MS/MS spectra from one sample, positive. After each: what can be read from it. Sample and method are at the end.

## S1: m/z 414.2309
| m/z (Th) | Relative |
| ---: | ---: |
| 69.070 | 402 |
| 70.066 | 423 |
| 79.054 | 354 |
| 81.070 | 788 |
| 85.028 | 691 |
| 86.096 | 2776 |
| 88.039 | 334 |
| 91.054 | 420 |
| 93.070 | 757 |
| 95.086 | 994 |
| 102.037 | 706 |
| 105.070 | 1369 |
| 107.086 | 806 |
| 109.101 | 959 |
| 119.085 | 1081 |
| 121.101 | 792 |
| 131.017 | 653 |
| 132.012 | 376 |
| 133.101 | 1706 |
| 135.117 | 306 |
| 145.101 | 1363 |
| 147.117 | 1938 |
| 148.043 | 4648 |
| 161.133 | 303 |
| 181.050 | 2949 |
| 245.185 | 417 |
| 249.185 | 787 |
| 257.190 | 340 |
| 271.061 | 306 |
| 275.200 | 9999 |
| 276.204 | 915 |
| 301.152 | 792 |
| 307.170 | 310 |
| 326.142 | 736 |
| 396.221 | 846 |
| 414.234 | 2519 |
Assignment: Likely formula C21H35NO5S ([M+H]+, ion C21H36NO5S+). Estimated probability 0.88. Observed at 3.4 min.
Annotated peaks: 69.070: C5H9+; 70.066: C4H8N+; 81.070: C6H9+; 85.028: C4H5O2+; 86.096: C5H12N+; 91.054: C7H7+; 93.070: C7H9+; 95.086: C7H11+; 102.037: C4H8NS+; 105.070: C8H9+; 107.086: C8H11+; 109.101: C8H13+; 119.085: C9H11+; 121.101: C9H13+; 131.017: C5H7O2S+; 133.101: C10H13+; 145.101: C11H13+; 147.117: C11H15+; 148.043: C5H10NO2S+; 181.050: C9H9O4+; 249.185: C16H25O2+ (loss of C5H11NO3S); 275.200: C18H27O2+ (loss of C3H9NO3S); 326.142: C16H24NO4S+ (loss of C5H12O); 396.221: C21H34NO4S+ (loss of H2O); 414.234: C21H36NO5S+ precursor

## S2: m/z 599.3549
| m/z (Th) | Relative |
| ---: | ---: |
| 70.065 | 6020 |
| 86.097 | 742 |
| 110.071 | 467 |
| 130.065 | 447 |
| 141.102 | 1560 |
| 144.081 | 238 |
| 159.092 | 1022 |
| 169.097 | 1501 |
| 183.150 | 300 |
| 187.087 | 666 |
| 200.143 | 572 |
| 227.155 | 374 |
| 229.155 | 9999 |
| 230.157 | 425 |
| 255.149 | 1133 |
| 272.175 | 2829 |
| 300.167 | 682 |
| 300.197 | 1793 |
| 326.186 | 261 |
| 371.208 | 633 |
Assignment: Likely formula C31H46N6O6 ([M+H]+, ion C31H47N6O6+). Class: Polypeptides. Estimated probability 0.98. Observed at 3.6 min.
Annotated peaks: 70.065: C4H8N+; 86.097: C5H12N+; 110.071: C5H8N3+; 130.065: C9H8N+; 141.102: C7H13N2O+; 159.092: C10H11N2+; 169.097: C8H13N2O2+; 187.087: C11H11N2O+; 200.143: C14H18N+; 229.155: C11H21N2O3+; 255.149: C16H19N2O+; 272.175: C16H22N3O+; 300.167: C12H22N5O4+; 371.208: C20H27N4O3+

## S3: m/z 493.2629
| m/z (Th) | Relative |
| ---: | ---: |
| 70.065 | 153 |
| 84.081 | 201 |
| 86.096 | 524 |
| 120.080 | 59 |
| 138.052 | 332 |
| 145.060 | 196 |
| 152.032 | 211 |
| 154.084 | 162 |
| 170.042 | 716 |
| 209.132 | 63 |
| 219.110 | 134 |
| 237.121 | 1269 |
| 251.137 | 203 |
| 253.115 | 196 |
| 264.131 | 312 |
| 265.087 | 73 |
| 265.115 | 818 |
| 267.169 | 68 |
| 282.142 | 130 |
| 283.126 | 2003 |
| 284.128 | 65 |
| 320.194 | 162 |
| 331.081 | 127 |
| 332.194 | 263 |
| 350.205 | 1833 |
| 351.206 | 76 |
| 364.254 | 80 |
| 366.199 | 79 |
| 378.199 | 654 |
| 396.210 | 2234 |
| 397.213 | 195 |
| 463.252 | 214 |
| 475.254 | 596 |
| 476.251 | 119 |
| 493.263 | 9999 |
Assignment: Likely formula C22H38N4O7 ([M+Na]+, ion C22H38N4NaO7+). Estimated probability 0.99. Observed at 3.4 min.
Annotated peaks: 70.065: C4H8N+; 84.081: C5H10N+; 86.096: C5H12N+; 138.052: C5H9NNaO2+; 145.060: C5H9N2O3+; 152.032: C5H7NNaO3+; 154.084: C6H13NNaO2+; 170.042: C5H9NNaO4+; 219.110: C10H16N2NaO2+; 237.121: C10H18N2NaO3+; 251.137: C11H20N2NaO3+; 264.131: C11H19N3NaO3+; 265.115: C11H18N2NaO4+; 282.142: C11H21N3NaO4+; 320.194: C15H27N3NaO3+ (loss of C7H11NO4); 332.194: C16H27N3NaO3+ (loss of C6H11NO4); 350.205: C16H29N3NaO4+ (loss of C6H9NO3); 378.199: C17H29N3NaO5+ (loss of C5H9NO2); 396.210: C17H31N3NaO6+ (loss of C5H7NO); 463.252: C21H36N4NaO6+ (loss of CH2O); 475.254: C22H36N4NaO6+ (loss of H2O); 493.263: C22H38N4NaO7+ precursor

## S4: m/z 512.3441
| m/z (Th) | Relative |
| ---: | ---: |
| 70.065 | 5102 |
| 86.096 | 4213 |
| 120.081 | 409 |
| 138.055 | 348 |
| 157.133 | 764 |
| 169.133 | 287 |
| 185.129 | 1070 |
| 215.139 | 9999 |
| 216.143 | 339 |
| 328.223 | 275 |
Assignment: The ion is C25H46N5O6+. Class: Polypeptides. Estimated probability 0.99. Observed at 3.3 min.
Annotated peaks: 70.065: C4H8N+; 86.096: C5H12N+; 120.081: C8H10N+; 157.133: C8H17N2O+; 185.129: C9H17N2O2+; 215.139: C10H19N2O3+

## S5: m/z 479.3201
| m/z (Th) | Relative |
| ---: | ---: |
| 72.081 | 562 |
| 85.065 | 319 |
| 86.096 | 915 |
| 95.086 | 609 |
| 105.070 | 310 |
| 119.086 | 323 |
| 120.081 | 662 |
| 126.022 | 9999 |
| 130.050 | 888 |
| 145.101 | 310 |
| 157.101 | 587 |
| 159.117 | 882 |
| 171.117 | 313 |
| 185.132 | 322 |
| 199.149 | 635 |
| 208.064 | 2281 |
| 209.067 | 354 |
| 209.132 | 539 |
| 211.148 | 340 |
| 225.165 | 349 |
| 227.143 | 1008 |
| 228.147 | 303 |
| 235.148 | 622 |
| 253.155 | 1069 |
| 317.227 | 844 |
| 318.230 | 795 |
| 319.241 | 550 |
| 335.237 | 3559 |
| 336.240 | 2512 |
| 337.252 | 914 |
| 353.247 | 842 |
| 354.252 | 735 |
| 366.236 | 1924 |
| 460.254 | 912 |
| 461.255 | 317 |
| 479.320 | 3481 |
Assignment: Likely formula C23H44N4O5 ([M+Na]+, ion C23H44N4NaO5+). This ion alone may not settle the call. Estimated probability 0.92. Observed at 3.5 min.
Annotated peaks: 72.081: C4H10N+; 86.096: C5H12N+; 95.086: C7H11+; 120.081: C8H10N+; 130.050: C5H8NO3+; 157.101: C12H13+; 159.117: C12H15+; 199.149: C15H19+; 209.132: C16H17+; 227.143: C16H19O+; 235.148: C18H19+; 253.155: C13H21N2O3+; 366.236: C17H33N3NaO4+ (loss of C6H11NO); 479.320: C23H44N4NaO5+ precursor

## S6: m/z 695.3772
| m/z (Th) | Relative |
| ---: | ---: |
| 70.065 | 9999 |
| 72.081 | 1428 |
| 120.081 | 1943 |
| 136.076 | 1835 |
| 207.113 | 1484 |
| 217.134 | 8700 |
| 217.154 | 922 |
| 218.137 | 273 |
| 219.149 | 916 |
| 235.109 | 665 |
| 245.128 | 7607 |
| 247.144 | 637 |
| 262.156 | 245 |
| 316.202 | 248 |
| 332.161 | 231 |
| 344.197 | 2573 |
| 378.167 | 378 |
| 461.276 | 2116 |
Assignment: Likely formula C36H50N6O8 ([M+H]+, ion C36H51N6O8+). Class: Polypeptides. Estimated probability 0.98. Observed at 3.6 min.
Annotated peaks: 70.065: C4H8N+; 72.081: C4H10N+; 120.081: C8H10N+; 136.076: C8H10NO+; 207.113: C11H15N2O2+; 217.134: C13H17N2O+; 217.154: C10H21N2O3+; 219.149: C13H19N2O+; 235.109: C12H15N2O3+; 245.128: C14H17N2O2+; 247.144: C14H19N2O2+; 344.197: C19H26N3O3+; 461.276: C24H37N4O5+
Candidates for C36H50N6O8 [M+H]+, with the chance of each: 23% CC(NC(=O)C(N)Cc1ccc(O)cc1)C(=O)N1CCCC1C(=O)NC(Cc1ccccc1)C(=O)NC(C(=O)NC(C(=O)O)C(C)C)C(C)C (in silico); 77% other

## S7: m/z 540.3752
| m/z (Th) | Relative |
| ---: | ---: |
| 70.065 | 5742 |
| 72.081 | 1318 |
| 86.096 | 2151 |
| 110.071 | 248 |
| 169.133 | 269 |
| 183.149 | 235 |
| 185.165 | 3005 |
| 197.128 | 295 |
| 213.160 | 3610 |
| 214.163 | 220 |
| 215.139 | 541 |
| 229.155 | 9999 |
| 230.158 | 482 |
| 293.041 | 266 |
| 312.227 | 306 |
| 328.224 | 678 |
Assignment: Likely formula C27H49N5O6 ([M+H]+, ion C27H50N5O6+). Estimated probability 0.98. Observed at 3.4 min.
Annotated peaks: 70.065: C4H8N+; 72.081: C4H10N+; 86.096: C5H12N+; 185.165: C10H21N2O+; 213.160: C11H21N2O2+; 215.139: C10H19N2O3+; 229.155: C11H21N2O3+; 328.224: C16H30N3O4+

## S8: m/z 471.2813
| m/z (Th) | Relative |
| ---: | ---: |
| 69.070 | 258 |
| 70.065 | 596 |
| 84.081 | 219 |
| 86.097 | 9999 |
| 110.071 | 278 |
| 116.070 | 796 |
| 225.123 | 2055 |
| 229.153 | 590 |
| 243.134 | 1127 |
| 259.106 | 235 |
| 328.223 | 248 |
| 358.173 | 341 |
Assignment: Likely formula C22H38N4O7 ([M+H]+, ion C22H39N4O7+). Estimated probability 0.97. Observed at 3.4 min.
Annotated peaks: 70.065: C4H8N+; 86.097: C5H12N+; 116.070: C5H10NO2+; 225.123: C11H17N2O3+; 243.134: C11H19N2O4+

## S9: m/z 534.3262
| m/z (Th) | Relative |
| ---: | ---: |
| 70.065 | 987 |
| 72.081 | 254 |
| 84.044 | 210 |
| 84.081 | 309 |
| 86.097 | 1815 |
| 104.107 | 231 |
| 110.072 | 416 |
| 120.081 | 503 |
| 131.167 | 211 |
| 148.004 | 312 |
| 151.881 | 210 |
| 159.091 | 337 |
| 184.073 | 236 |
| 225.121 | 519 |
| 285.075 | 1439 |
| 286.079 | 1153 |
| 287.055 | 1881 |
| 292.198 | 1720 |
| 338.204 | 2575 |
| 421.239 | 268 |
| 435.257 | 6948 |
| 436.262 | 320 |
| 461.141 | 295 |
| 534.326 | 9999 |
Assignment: Likely formula C25H45N5O6 ([M+Na]+, ion C25H45N5NaO6+). Class: Polypeptides. Estimated probability 0.92. Observed at 3.3 min.
Annotated peaks: 70.065: C4H8N+; 84.081: C5H10N+; 86.097: C5H12N+; 110.072: C5H8N3+; 120.081: C8H10N+; 159.091: C10H11N2+; 225.121: C9H18N2NaO3+; 292.198: C11H26N5O4+; 435.257: C20H36N4NaO5+ (loss of C5H9NO); 534.326: C25H45N5NaO6+ precursor

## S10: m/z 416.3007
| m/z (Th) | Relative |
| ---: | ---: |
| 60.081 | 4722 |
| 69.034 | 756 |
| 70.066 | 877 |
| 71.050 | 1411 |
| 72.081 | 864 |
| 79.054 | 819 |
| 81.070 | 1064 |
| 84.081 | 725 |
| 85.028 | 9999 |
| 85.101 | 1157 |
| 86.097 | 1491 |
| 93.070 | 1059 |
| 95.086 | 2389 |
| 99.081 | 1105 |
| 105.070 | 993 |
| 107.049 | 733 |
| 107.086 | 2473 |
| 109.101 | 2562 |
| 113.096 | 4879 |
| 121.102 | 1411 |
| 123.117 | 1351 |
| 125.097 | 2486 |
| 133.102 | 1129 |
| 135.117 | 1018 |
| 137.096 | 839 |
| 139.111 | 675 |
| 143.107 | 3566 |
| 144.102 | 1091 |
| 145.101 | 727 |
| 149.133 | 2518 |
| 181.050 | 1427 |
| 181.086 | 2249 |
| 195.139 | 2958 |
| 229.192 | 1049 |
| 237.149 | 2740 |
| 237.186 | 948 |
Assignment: [M+H]+ of CAR 15:1;O2, C22H41NO6 (rule-based lipid annotation). Observed at 3.6 min.
Annotated peaks: 60.081: C3H10N+; 69.034: C4H5O+; 70.066: C4H8N+; 71.050: C4H7O+; 72.081: C4H10N+; 79.054: C6H7+; 81.070: C6H9+; 84.081: C5H10N+; 85.028: C4H5O2+; 85.101: C6H13+; 86.097: C5H12N+; 93.070: C7H9+; 95.086: C7H11+; 99.081: C6H11O+; 105.070: C8H9+; 107.049: C7H7O+; 107.086: C8H11+; 109.101: C8H13+; 113.096: C7H13O+; 121.102: C9H13+; 123.117: C9H15+; 125.097: C8H13O+; 133.102: C10H13+; 135.117: C10H15+; 137.096: C9H13O+; 139.111: C9H15O+; 143.107: C8H15O2+; 144.102: C7H14NO2+; 145.101: C11H13+; 149.133: C11H17+; 181.050: C9H9O4+; 181.086: C10H13O3+; 195.139: C12H19O2+; 237.186: C15H25O2+ (loss of C7H17NO4)

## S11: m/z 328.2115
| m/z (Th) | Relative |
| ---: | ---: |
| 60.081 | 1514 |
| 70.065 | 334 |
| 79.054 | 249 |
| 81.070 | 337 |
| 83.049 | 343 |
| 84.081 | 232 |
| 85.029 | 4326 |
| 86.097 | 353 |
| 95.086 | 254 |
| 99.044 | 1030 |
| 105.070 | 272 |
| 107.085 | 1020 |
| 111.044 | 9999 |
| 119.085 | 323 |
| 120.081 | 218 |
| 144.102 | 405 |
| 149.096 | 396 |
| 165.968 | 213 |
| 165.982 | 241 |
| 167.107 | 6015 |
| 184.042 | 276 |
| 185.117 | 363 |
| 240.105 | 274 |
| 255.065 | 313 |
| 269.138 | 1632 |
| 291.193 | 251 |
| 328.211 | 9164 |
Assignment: CAR 10:2;O, C17H29NO5, [M+H]+; acylcarnitine by its class-specific fragments. Observed at 3.5 min.
Annotated peaks: 60.081: C3H10N+; 85.029: C4H5O2+; 99.044: C5H7O2+; 107.085: C8H11+; 111.044: C6H7O2+; 144.102: C7H14NO2+ (loss of C10H16O3); 167.107: C10H15O2+ (loss of C7H15NO3); 269.138: C14H21O5+ (loss of C3H9N); 328.211: C17H30NO5+ precursor

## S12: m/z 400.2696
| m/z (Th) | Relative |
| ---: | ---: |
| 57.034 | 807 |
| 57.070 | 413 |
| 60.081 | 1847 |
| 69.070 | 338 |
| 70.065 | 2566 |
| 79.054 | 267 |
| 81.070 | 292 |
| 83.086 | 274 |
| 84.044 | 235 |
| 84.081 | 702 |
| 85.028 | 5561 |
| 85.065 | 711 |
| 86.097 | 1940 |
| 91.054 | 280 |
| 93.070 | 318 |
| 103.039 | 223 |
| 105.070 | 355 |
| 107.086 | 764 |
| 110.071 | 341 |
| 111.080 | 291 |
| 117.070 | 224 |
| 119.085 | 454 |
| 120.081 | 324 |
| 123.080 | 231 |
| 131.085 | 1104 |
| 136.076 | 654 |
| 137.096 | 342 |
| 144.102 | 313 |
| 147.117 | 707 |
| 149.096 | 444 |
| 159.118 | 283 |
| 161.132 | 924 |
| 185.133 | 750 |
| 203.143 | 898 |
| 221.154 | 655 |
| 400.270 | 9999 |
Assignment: acylcarnitine; CAR 14:2;O2; C21H37NO6; [M+H]+. Observed at 3.3 min.
Annotated peaks: 57.034: C3H5O+; 57.070: C4H9+; 60.081: C3H10N+; 69.070: C5H9+; 70.065: C4H8N+; 79.054: C6H7+; 81.070: C6H9+; 83.086: C6H11+; 84.044: C4H6NO+; 84.081: C5H10N+; 85.028: C4H5O2+; 85.065: C5H9O+; 86.097: C5H12N+; 91.054: C7H7+; 93.070: C7H9+; 103.039: C4H7O3+; 105.070: C8H9+; 107.086: C8H11+; 111.080: C7H11O+; 117.070: C9H9+; 119.085: C9H11+; 120.081: C8H10N+; 123.080: C8H11O+; 131.085: C10H11+; 136.076: C8H10NO+; 137.096: C9H13O+; 144.102: C7H14NO2+; 147.117: C11H15+; 149.096: C10H13O+; 159.118: C12H15+; 161.132: C12H17+; 185.133: C14H17+; 203.143: C14H19O+ (loss of C7H19NO5); 221.154: C14H21O2+ (loss of C7H17NO4); 400.270: C21H38NO6+ precursor

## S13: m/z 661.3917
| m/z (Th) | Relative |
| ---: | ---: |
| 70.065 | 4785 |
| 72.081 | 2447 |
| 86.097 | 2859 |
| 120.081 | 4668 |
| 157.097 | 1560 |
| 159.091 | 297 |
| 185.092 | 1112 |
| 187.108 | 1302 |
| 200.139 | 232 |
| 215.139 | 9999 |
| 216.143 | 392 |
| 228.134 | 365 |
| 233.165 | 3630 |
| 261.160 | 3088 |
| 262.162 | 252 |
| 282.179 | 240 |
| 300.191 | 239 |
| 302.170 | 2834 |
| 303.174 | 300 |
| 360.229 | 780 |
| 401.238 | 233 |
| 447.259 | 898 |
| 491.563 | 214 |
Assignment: Likely formula C33H52N6O8 ([M+H]+, ion C33H53N6O8+). Class: Polypeptides. Estimated probability 0.99. Observed at 3.4 min.
Annotated peaks: 70.065: C4H8N+; 72.081: C4H10N+; 86.097: C5H12N+; 120.081: C8H10N+; 157.097: C7H13N2O2+; 185.092: C8H13N2O3+; 187.108: C8H15N2O3+; 215.139: C10H19N2O3+; 233.165: C14H21N2O+; 261.160: C15H21N2O2+; 302.170: C13H24N3O5+; 447.259: C23H35N4O5+
Candidates for C33H52N6O8 [M+H]+, with the chance of each: 14% CC(C)CC(NC(=O)C(N)Cc1ccccc1)C(=O)NC(C(=O)NC(CO)C(=O)N1CCCC1C(=O)NC(C(=O)O)C(C)C)C(C)C (in silico); 86% other

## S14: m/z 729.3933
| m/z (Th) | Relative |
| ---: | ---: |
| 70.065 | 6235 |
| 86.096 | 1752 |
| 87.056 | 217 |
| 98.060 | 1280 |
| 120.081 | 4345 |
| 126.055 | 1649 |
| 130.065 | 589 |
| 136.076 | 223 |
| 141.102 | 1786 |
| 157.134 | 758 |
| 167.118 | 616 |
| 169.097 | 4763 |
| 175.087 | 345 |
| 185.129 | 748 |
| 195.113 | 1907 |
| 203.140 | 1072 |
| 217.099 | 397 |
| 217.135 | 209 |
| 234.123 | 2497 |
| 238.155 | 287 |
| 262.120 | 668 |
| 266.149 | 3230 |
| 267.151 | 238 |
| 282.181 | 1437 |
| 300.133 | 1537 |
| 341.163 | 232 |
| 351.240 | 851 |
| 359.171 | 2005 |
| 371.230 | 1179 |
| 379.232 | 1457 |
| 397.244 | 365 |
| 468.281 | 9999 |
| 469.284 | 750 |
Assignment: Likely formula C35H52N8O9 ([M+H]+, ion C35H53N8O9+). Class: Polypeptides. Estimated probability 0.91. Observed at 3.4 min.
Annotated peaks: 70.065: C4H8N+; 86.096: C5H12N+; 98.060: C5H8NO+; 120.081: C8H10N+; 126.055: C6H8NO2+; 130.065: C9H8N+; 141.102: C7H13N2O+; 157.134: C8H17N2O+; 167.118: C9H15N2O+; 169.097: C8H13N2O2+; 185.129: C9H17N2O2+; 195.113: C10H15N2O2+; 234.123: C12H16N3O2+; 266.149: C13H20N3O3+; 282.181: C14H24N3O3+; 300.133: C16H18N3O3+; 351.240: C18H31N4O3+; 379.232: C18H35O8+; 468.281: C22H38N5O6+
Candidates for C35H52N8O9 [M+H]+, with the chance of each: 19% CC(C)CC(NC(=O)C(C)NC(=O)C1CCCN1C(=O)C1CCCN1C(=O)C(Cc1ccccc1)NC(=O)C(N)CC(N)=O)C(=O)NC(C)C(=O)O (in silico); 81% other

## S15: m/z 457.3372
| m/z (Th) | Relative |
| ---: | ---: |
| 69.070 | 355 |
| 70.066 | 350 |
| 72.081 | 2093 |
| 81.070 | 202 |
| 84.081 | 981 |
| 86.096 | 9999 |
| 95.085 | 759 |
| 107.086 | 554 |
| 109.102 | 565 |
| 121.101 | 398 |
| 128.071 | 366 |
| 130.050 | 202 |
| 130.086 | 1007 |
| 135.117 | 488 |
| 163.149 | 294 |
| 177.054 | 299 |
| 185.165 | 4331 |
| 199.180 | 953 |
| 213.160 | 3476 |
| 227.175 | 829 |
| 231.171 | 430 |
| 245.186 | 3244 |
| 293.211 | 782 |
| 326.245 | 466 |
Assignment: Likely formula C23H44N4O5 ([M+H]+, ion C23H45N4O5+). Estimated probability 0.96. Observed at 3.5 min.
Annotated peaks: 72.081: C4H10N+; 84.081: C5H10N+; 86.096: C5H12N+; 95.085: C7H11+; 107.086: C8H11+; 109.102: C8H13+; 130.086: C6H12NO2+; 135.117: C10H15+; 185.165: C10H21N2O+; 199.180: C11H23N2O+; 213.160: C11H21N2O2+; 227.175: C12H23N2O2+; 231.171: C11H23N2O3+; 245.186: C12H25N2O3+; 293.211: C18H29O3+ (loss of C5H16N4O2)

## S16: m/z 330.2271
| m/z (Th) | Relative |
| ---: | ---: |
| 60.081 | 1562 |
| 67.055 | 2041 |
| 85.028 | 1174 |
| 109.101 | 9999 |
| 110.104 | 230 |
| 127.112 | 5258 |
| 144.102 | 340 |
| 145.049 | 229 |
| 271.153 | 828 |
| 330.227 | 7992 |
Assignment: Likely formula C17H31NO5 ([M+H]+, ion C17H32NO5+). Estimated probability 0.90. Observed at 3.5 min.
Annotated peaks: 60.081: C3H10N+; 67.055: C5H7+; 85.028: C4H5O2+; 109.101: C8H13+; 127.112: C8H15O+; 271.153: C14H23O5+ (loss of C3H9N); 330.227: C17H32NO5+ precursor

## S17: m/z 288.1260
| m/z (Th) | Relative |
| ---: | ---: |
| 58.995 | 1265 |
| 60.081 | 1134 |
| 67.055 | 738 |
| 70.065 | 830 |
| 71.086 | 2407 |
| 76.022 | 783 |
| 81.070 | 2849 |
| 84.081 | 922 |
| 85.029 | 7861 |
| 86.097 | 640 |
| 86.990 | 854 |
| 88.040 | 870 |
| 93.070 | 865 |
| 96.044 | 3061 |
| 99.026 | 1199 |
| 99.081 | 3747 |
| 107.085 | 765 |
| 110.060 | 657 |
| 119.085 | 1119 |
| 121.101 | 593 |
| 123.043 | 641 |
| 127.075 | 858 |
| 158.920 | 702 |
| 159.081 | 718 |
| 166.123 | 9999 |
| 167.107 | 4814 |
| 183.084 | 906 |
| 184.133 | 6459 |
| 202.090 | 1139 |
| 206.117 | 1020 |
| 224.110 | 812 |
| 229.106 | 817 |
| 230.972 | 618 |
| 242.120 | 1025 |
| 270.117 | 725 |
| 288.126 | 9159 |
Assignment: The ion is C13H22NO4S+. Class: Carboxylic acids and derivatives. Estimated probability 0.95. Observed at 3.5 min.
Annotated peaks: 58.995: C2H3S+; 60.081: C3H10N+; 67.055: C5H7+; 70.065: C4H8N+; 71.086: C5H11+; 76.022: C2H6NS+; 81.070: C6H9+; 84.081: C5H10N+; 85.029: C4H5O2+; 86.097: C5H12N+; 86.990: C3H3OS+; 88.040: C3H6NO2+; 93.070: C7H9+ (loss of C6H13NO4S); 96.044: C5H6NO+ (loss of C8H16O3S); 99.026: C5H7S+ (loss of C8H15NO4); 99.081: C6H11O+ (loss of C7H11NO3S); 107.085: C8H11+ (loss of C5H11NO4S); 110.060: C6H8NO+ (loss of C7H14O3S); 119.085: C9H11+ (loss of C4H11NO4S); 121.101: C9H13+ (loss of C4H9NO4S); 123.043: C7H7O2+ (loss of C6H15NO2S); 127.075: C7H11O2+ (loss of C6H11NO2S); 159.081: C11H11O+ (loss of C2H11NO3S); 166.123: C10H16NO+ (loss of C3H6O3S); 167.107: C10H15O2+ (loss of C3H7NO2S); 183.084: C10H15OS+ (loss of C3H7NO3); 184.133: C10H18NO2+ (loss of C3H4O2S); 202.090: C9H16NO2S+ (loss of C4H6O2); 206.117: C12H16NO2+ (loss of CH6O2S); 224.110: C12H18NOS+ (loss of CH2O2 + H2O); 270.117: C13H20NO3S+ (loss of H2O); 288.126: C13H22NO4S+ precursor

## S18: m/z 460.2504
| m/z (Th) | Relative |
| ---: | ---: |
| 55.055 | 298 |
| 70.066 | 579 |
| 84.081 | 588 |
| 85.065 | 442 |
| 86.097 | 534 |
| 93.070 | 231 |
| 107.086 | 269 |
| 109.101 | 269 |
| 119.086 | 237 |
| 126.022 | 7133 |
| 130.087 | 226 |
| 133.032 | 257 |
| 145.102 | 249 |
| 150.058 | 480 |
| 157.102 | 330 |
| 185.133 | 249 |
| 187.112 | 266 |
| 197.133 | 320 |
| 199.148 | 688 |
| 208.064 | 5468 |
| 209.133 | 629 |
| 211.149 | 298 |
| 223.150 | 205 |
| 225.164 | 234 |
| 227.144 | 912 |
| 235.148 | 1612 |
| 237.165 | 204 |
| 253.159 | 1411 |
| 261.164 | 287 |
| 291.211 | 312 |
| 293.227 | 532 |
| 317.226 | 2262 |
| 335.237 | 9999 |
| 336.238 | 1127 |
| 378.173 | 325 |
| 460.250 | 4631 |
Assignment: Tentative composition C26H38NO4S+. Estimated probability 0.52. Observed at 3.5 min.
Annotated peaks: 70.066: C4H8N+; 84.081: C5H10N+; 85.065: C5H9O+; 86.097: C5H12N+; 126.022: C2H8NO3S+; 150.058: C5H12NO2S+; 199.148: C15H19+; 208.064: C7H14NO4S+; 209.133: C16H17+; 227.144: C16H19O+; 235.148: C18H19+; 253.159: C18H21O+; 293.227: C22H29+ (loss of C4H9NO4S); 317.226: C24H29+ (loss of C2H9NO4S); 335.237: C24H31O+ (loss of C2H7NO3S); 460.250: C26H38NO4S+ precursor

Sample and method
Sample origin: Mus musculus
Acquired on: Q Exactive
Preparation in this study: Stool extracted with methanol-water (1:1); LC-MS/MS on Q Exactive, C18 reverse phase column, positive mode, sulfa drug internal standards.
Sample metadata: strain: C57BL/6N; latitude and longitude as deposited: 42.06 N, 87.67 W; method: C18 reverse phase, positive mode, Q Exactive; material: stool; treatment: MV; sleep: ad libitum; extract: methanol-water (1:1); time: necropsy
Study: ONR Primary - Stool
Keywords: sleep, GNPS, ONR, Stool, Metabolomics
Repository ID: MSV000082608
